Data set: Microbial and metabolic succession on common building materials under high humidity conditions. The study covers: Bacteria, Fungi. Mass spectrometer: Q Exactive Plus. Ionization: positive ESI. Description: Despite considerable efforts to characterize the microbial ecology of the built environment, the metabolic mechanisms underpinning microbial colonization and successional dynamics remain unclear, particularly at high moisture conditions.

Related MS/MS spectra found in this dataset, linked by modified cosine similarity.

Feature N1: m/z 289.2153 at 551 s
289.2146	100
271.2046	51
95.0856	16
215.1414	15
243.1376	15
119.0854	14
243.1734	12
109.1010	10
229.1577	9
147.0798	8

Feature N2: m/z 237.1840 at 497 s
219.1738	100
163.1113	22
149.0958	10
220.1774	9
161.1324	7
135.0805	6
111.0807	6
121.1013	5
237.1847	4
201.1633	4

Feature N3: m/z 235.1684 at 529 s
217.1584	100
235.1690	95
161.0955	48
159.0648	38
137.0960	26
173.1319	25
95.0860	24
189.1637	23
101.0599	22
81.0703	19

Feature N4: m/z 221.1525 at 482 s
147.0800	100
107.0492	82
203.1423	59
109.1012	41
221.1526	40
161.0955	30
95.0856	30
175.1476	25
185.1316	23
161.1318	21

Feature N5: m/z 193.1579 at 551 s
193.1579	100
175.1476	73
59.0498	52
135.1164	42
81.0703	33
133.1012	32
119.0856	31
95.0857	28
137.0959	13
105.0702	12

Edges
N2 vs N3: delta m/z 2.0156, +H2
N2 vs N5: delta m/z 44.0261, +C2H4O
N3 vs N4: delta m/z 14.0159, +CH2
N1 vs N4: delta m/z 68.0627, +C5H8

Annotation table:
N2: Formula C15H24O2, ion [M+H]+. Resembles 6-hydroxy-3,8-dimethyl-5-propan-2-yl-4a,5,6,7,8,8a-hexahydro-1H-naphthalen-2-one (CC1=CC2C(CC1=O)C(C)CC(O)C2C(C)C) but not peak for peak; possibly an isomer. The isomer 2-Methyl-6-methylidene-9-propan-2-yl-11-oxatricyclo[6.2.1.01,5]undecan-8-ol (C=C1CC2(O)OC3(CC2C(C)C)C(C)CCC13) fits about as well. Belongs to Prenol lipids.
N3: The ion is C15H23O2+.
N5: The ion is C13H21O+.
N4: The ion is C14H21O2+.
N1: The ion is C19H29O2+.
